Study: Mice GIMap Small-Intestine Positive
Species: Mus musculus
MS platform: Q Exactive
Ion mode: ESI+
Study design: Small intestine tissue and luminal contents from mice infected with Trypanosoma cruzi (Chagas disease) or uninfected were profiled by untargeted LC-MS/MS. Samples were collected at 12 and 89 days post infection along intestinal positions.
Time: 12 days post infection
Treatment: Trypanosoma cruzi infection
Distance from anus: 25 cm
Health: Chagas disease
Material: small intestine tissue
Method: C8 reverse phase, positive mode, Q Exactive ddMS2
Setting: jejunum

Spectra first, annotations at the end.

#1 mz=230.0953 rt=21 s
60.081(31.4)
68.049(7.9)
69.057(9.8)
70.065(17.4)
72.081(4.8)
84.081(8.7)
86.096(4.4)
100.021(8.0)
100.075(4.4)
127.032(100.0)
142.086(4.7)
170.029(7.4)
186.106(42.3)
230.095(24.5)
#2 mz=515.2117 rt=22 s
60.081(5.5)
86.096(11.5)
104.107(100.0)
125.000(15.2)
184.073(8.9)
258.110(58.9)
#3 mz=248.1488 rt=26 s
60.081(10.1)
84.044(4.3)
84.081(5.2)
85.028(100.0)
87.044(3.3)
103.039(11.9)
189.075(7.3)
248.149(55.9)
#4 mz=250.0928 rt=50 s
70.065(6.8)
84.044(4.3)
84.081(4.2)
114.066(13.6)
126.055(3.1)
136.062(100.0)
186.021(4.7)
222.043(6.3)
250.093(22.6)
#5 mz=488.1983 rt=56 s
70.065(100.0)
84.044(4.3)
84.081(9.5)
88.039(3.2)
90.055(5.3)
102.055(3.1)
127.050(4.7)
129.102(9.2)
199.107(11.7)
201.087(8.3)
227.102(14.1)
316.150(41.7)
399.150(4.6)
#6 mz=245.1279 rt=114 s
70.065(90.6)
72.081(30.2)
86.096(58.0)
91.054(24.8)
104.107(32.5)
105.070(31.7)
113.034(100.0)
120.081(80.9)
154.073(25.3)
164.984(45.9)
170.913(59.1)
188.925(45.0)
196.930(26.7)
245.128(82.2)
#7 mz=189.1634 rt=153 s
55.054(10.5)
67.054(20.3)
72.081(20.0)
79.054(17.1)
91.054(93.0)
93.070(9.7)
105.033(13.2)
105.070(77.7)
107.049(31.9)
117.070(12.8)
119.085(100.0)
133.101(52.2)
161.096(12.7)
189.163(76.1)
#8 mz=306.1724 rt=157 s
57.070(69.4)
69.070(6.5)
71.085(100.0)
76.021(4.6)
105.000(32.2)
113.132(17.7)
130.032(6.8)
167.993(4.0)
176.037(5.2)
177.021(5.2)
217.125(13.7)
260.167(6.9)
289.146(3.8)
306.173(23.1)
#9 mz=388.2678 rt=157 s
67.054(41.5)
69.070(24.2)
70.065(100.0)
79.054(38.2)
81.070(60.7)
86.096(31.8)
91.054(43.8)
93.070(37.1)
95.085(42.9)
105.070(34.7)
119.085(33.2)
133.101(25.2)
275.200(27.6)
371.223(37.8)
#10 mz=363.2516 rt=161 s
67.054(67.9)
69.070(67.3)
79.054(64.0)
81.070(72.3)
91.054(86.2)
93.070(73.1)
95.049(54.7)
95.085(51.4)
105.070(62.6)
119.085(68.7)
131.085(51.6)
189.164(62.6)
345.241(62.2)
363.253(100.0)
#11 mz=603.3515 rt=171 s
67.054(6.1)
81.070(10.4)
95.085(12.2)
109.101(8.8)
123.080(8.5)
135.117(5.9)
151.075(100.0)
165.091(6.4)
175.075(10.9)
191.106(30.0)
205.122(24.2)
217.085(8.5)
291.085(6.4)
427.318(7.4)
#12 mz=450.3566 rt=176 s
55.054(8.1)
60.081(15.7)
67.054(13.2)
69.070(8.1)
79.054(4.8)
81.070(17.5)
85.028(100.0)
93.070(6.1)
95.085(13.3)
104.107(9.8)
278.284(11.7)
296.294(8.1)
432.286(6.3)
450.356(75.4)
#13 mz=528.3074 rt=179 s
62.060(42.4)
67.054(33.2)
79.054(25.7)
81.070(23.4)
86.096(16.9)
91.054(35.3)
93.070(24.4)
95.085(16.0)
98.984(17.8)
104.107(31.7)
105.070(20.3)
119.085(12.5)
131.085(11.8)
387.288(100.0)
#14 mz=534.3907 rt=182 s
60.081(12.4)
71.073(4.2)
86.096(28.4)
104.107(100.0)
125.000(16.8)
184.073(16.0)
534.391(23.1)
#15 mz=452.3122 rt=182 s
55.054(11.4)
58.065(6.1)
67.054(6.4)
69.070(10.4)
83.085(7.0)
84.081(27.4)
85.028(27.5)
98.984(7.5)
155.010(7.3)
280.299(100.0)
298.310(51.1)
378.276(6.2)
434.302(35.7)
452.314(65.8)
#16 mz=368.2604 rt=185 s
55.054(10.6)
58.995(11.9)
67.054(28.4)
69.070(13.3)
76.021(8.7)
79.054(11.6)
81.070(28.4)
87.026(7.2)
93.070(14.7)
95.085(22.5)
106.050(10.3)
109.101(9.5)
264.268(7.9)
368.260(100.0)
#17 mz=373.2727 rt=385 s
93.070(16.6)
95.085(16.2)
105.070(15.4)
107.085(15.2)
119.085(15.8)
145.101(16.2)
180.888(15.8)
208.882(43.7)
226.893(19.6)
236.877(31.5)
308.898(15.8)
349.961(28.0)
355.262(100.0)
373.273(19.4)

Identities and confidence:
1 (230.0953): Neutral losses: CO2 (carbon dioxide) to 186.106. Characteristic ions: 60.081 protonated trimethylamine. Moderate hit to Ergothioneine, C[N+](C)(C)C(Cc1c[nH]c(=S)[nH]1)C(=O)O; C9H16N3O2S as [M]+. The formula is firmer than the structure. Belongs to Organic acids and derivatives > Carboxylic acids and derivatives.
2 (515.2117): Assigned ions: 258.110 C8H21NO6P+, 125.000 C2H6O4P+, 104.107 C5H14NO+, 86.096 C5H12N+. Composition C16H41N2O12P2+; not identified further. Likely class: Glycerophospholipids. Confidence 0.96.
3 (248.1488): Fragment formulas: 103.039 C4H7O3+, 85.028 C4H5O2+, 60.081 C3H10N+. [M+H]+ of CAR 4:0;O, C11H21NO5; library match, given at the level the spectrum supports. (acylcarnitine)
4 (250.0928): Composition C10H12N5O3+; not identified further. Another ion of the same compound would help confirm this.
5 (488.1983): Main product ions: 316.150 C13H22N3O6+, 227.102 C10H15N2O4+, 199.107 C9H15N2O3+, 129.102 C6H13N2O+, 84.081 C5H10N+, 70.065 C4H8N+. Likely formula C19H29N5O10 ([M+H]+, ion C19H30N5O10+). Likely class: Polypeptides. Confidence 0.91.
Candidates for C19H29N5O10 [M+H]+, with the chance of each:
  0.17 CC(NC(=O)C(CCC(=O)O)NC(=O)C1CCCN1C(=O)C(CC(=O)O)NC(=O)CN)C(=O)O (in silico)
  0.83 other
6 (245.1279): Fragment formulas: 120.081 C8H10N+, 113.034 C4H5N2O2+, 105.070 C8H9+, 86.096 C5H12N+, 72.081 C4H10N+, 70.065 C4H8N+. Likely formula C14H16N2O2 ([M+H]+, ion C14H17N2O2+). Likely class: Carboxylic acids and derivatives. Confidence 0.95.
Candidates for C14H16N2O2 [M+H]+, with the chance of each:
  0.16 cyclo(L-Phe-D-Pro), O=C1NC(Cc2ccccc2)C(=O)N2CCCC12
  0.84 other
7 (189.1634): Fragment formulas: 133.101 C10H13+, 119.085 C9H11+, 105.070 C8H9+, 91.054 C7H7+, 79.054 C6H7+, 67.054 C5H7+. Composition C14H21+; not identified further. Confidence 1.00.
8 (306.1724): Composition C14H28NO4S+; not identified further. Likely class: Carboxylic acids and derivatives.
9 (388.2678): Assigned ions: 95.085 C7H11+, 91.054 C7H7+, 81.070 C6H9+. Composition C20H38NO6+; not identified further. Confidence 0.90.
10 (363.2516): Fragment formulas: 93.070 C7H9+, 91.054 C7H7+. Composition C22H35O4+; not identified further. Confidence 0.99.
Candidates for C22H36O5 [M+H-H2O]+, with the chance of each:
  0.08 Dihomo-PGI2, CCCCCC(O)C=CC1C(O)CC2OC(=CCCCCCC(=O)O)CC21
  0.92 other
11 (603.3515): Composition C34H51O9+; not identified further.
12 (450.3566): Composition C27H48NO4+; not identified further. Likely class: Fatty Acyls.
13 (528.3074): Lipid: LPE 22:5 (C27H46NO7P, [M+H]+).
14 (534.3907): Composition C28H57NO6P+; not identified further. Likely class: Glycerophospholipids.
15 (452.3122): [M+H]+ of LPE O-17:1, C22H46NO6P. Confidence 0.96.
16 (368.2604): Fragment formulas: 95.085 C7H11+, 93.070 C7H9+, 81.070 C6H9+, 69.070 C5H9+, 67.054 C5H7+, 58.995 C2H3S+. Likely formula C21H37NO2S ([M+H]+, ion C21H38NO2S+). Likely class: Carboxylic acids and derivatives. Confidence 0.78.
Candidates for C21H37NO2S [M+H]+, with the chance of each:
  0.22 CCCCCC=CCC=CCCCCCCCC1NC(C(=O)O)CS1 (in silico)
  0.78 other
17 (373.2727): Fragments: 355.262 C24H35O2+, 145.101 C11H13+, 95.085 C7H11+, 93.070 C7H9+. Composition C24H37O3+; not identified further. Likely class: Steroids and steroid derivatives. Confidence 1.00.
